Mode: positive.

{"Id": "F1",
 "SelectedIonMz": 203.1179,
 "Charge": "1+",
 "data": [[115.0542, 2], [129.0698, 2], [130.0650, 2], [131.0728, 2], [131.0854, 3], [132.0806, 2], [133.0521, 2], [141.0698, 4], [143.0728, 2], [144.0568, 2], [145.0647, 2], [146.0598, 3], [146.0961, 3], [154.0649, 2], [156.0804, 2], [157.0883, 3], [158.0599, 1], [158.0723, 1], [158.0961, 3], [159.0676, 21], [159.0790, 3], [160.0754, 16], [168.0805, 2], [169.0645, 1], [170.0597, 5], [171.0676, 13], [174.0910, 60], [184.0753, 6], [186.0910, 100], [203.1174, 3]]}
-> Level 3: related to the [M+H]+ ion of Tetrahydroharmine, COc1ccc2c3c([nH]c2c1)C(C)NCC3, with -CH2 (-14.0157 Da). That gives C12H14N2O ([M+H]+). Most simply one CH2 fewer (demethylated form or lower homolog), position undetermined. The scaffold is a hypothesis. It comes off at 1.9 min.
Peaks: 115.0542: C9H7+ (loss of C3H8N2O); 129.0698: C10H9+ (loss of C2H6N2O); 130.0650: C9H8N+ (loss of C3H7NO); 146.0598: C9H8NO+ (loss of C3H7N); 154.0649: C11H8N+ (loss of CH7NO); 156.0804: C11H10N+ (loss of CH5NO); 158.0599: C10H8NO+ (loss of C2H7N); 159.0676: C10H9NO+•; 160.0754: C10H10NO+ (loss of C2H5N); 168.0805: C12H10N+ (loss of H2O + NH3); 171.0676: C11H9NO+•; 174.0910: C11H12NO+ (loss of CH3N); 186.0910: C12H12NO+ (loss of NH3); 203.1174: precursor

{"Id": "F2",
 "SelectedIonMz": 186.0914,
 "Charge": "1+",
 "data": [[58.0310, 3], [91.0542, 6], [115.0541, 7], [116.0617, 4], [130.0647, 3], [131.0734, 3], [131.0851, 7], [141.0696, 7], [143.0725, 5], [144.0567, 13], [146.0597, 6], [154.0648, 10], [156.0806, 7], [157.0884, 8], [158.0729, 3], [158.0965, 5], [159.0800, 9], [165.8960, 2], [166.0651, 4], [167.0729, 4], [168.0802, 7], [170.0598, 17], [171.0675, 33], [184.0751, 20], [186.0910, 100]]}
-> Precursor ion composition C12H12NO+; no structure assigned. Possibly an in-source product of F1. It comes off at 1.9 min.
Peaks: 91.0542: C7H7+ (loss of C5H5NO); 115.0541: C9H7+ (loss of C3H5NO); 116.0617: C9H8+•; 130.0647: C9H8N+ (loss of C3H4O); 131.0851: C10H11+ (loss of C2HNO); 141.0696: C11H9+ (loss of CH3NO); 143.0725: C10H9N+•; 144.0567: C10H8O+•; 146.0597: C9H8NO+ (loss of C3H4); 154.0648: C11H8N+ (loss of CH4O); 156.0806: C11H10N+ (loss of CH2O); 157.0884: C11H11N+•; 158.0729: C11H10O+•; 158.0965: C11H12N+ (loss of CO); 159.0800: C11H11O+ (loss of HCN); 167.0729: C12H9N+•; 168.0802: C12H10N+ (loss of H2O); 170.0598: C11H8NO+ (loss of CH4); 171.0675: C11H9NO+•; 186.0910: precursor

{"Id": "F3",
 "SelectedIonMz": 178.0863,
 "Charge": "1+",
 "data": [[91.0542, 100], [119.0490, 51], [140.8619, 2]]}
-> The ion is C10H12NO2+. It comes off at 1.9 min.
Peaks: 91.0542: C7H7+ (loss of C3H5NO2); 119.0490: C8H7O+ (loss of C2H5NO)

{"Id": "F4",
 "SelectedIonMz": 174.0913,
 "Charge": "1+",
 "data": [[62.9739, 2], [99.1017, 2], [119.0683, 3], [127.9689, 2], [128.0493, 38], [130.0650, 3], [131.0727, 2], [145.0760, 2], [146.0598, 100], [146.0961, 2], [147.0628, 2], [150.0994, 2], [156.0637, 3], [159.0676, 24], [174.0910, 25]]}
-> The ion is C11H12NO+. Possibly formed in the source. It comes off at 1.9 min.
Peaks: 128.0493: C9H6N+ (loss of C2H6O); 146.0598: C9H8NO+ (loss of C2H4); 159.0676: C10H9NO+•; 174.0910: precursor

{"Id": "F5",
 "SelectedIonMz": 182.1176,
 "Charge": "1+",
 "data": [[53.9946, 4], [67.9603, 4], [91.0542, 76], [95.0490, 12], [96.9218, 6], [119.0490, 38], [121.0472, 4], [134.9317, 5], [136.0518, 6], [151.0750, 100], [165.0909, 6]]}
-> The ion is C10H16NO2+. Class: Phenols. It comes off at 1.9 min.
Peaks: 91.0542: C7H7+ (loss of C3H9NO2); 95.0490: C6H7O+ (loss of C4H9NO); 119.0490: C8H7O+ (loss of C2H9NO); 151.0750: C9H11O2+ (loss of CH5N); 165.0909: C10H13O2+ (loss of NH3)

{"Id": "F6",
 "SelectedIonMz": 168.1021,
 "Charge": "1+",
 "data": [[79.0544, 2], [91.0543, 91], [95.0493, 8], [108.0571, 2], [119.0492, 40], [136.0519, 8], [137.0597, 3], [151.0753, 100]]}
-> The ion is C9H14NO2+. Class: Phenols. It comes off at 2.0 min.
Peaks: 91.0543: C7H7+ (loss of C2H7NO2); 95.0493: C6H7O+ (loss of C3H7NO); 119.0492: C8H7O+ (loss of CH7NO); 151.0753: C9H11O2+ (loss of NH3)

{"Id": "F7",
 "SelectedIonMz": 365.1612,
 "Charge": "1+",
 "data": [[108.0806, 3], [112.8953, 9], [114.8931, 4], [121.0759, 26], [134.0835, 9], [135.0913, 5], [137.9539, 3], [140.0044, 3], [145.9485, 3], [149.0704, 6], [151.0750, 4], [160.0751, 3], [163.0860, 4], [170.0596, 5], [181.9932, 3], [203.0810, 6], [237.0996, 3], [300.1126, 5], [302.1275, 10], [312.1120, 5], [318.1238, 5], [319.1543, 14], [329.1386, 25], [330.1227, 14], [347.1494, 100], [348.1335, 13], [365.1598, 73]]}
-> Likely formula C20H20N4O3 ([M+H]+, ion C20H21N4O3+). It comes off at 2.0 min.
Peaks: 121.0759: C7H9N2+; 135.0913: C8H11N2+; 149.0704: C8H9N2O+; 151.0750: C9H11O2+; 170.0596: C11H8NO+; 203.0810: C11H11N2O2+; 300.1126: C19H14N3O+ (loss of CH7NO2); 312.1120: C20H14N3O+ (loss of 2 H2O + NH3); 318.1238: C19H16N3O2+ (loss of CH5NO); 319.1543: C19H19N4O+ (loss of CH2O2); 329.1386: C20H17N4O+ (loss of 2 H2O); 330.1227: C20H16N3O2+ (loss of H2O + NH3); 347.1494: C20H19N4O2+ (loss of H2O); 348.1335: C20H18N3O3+ (loss of NH3); 365.1598: precursor

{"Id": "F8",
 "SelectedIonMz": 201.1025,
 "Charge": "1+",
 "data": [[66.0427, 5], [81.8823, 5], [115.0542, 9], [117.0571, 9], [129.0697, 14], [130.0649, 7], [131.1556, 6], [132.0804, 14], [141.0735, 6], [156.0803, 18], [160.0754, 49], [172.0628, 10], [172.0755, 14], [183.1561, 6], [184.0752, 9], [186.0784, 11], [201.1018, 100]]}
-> The ion is C12H13N2O+. Class: Harmala alkaloids. It comes off at 2.0 min.
Peaks: 115.0542: C9H7+ (loss of C3H6N2O); 117.0571: C8H7N+•; 129.0697: C10H9+ (loss of C2H4N2O); 130.0649: C9H8N+ (loss of C3H5NO); 132.0804: C9H10N+ (loss of C3H3NO); 156.0803: C11H10N+ (loss of CH3NO); 160.0754: C10H10NO+ (loss of C2H3N); 172.0628: C10H8N2O+•; 172.0755: C11H10NO+ (loss of CH3N); 184.0752: C12H10NO+ (loss of NH3); 186.0784: C11H10N2O+•; 201.1018: precursor

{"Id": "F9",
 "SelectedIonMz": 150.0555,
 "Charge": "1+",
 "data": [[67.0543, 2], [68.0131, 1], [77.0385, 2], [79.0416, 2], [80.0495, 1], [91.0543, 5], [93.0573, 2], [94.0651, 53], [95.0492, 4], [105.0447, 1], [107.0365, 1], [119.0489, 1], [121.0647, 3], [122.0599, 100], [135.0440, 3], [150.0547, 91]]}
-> The ion is C8H8NO2+. It comes off at 2.0 min.
Peaks: 91.0543: C7H7+ (loss of CHNO2); 94.0651: C6H8N+ (loss of C2O2); 122.0599: C7H8NO+ (loss of CO); 150.0547: precursor

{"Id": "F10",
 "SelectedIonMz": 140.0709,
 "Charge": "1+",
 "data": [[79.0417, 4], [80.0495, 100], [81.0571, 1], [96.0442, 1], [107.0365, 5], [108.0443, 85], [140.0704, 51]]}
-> Likely formula C7H9NO2 ([M+H]+, ion C7H10NO2+). It comes off at 2.0 min.
Peaks: 80.0495: C5H6N+ (loss of C2H4O2); 108.0443: C6H6NO+ (loss of CH4O); 140.0704: precursor

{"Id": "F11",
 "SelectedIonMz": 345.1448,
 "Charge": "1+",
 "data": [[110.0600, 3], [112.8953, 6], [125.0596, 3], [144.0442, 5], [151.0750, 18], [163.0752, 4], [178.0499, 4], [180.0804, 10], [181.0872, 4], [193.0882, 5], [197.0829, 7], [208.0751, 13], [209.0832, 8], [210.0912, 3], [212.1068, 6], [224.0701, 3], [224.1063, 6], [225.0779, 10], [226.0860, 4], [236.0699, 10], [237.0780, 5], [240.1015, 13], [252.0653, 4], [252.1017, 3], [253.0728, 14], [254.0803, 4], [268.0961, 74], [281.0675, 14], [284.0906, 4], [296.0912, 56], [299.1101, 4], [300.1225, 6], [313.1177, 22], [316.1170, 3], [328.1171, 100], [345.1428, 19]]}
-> Ion formula probably C18H21N2O5+. It comes off at 2.0 min.
Peaks: 144.0442: C9H6NO+; 151.0750: C9H11O2+; 163.0752: C10H11O2+; 178.0499: C9H8NO3+; 180.0804: C13H10N+; 208.0751: C14H10NO+; 212.1068: C14H14NO+; 224.1063: C15H14NO+; 236.0699: C15H10NO2+; 240.1015: C15H14NO2+; 252.0653: C15H10NO3+ (loss of C3H11NO2); 253.0728: C15H11NO3+•; 254.0803: C15H12NO3+ (loss of C3H9NO2); 268.0961: C16H14NO3+ (loss of C2H7NO2); 281.0675: C16H11NO4+•; 284.0906: C16H14NO4+ (loss of C2H7NO); 296.0912: C17H14NO4+ (loss of CH7NO); 300.1225: C17H18NO4+ (loss of CH3NO); 313.1177: C17H17N2O4+ (loss of CH4O); 328.1171: C18H18NO5+ (loss of NH3); 345.1428: precursor

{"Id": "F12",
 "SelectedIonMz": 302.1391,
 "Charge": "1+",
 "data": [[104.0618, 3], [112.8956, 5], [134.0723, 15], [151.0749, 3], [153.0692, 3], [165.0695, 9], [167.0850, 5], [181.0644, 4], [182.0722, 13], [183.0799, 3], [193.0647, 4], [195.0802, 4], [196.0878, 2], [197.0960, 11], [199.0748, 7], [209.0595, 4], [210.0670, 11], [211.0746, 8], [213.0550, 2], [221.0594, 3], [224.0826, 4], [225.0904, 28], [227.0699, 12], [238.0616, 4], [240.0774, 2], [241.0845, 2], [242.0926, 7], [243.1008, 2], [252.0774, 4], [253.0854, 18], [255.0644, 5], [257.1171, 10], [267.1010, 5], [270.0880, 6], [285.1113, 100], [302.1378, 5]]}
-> The ion is C17H20NO4+. It comes off at 2.1 min.
Peaks: 134.0723: C9H10O+•; 165.0695: C13H9+; 167.0850: C13H11+; 181.0644: C13H9O+; 182.0722: C13H10O+•; 193.0647: C14H9O+; 197.0960: C14H13O+; 199.0748: C13H11O2+; 210.0670: C14H10O2+•; 211.0746: C14H11O2+ (loss of C3H9NO2); 225.0904: C15H13O2+ (loss of C2H7NO2); 227.0699: C14H11O3+ (loss of C3H9NO); 253.0854: C16H13O3+ (loss of CH7NO); 257.1171: C16H17O3+ (loss of CH3NO); 267.1010: C17H15O3+ (loss of H2O + NH3); 285.1113: C17H17O4+ (loss of NH3); 302.1378: precursor

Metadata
Acquired on: Thermo Fusion
Material: metabolite standards
Method: positive ion mode
Run type: standard
Project: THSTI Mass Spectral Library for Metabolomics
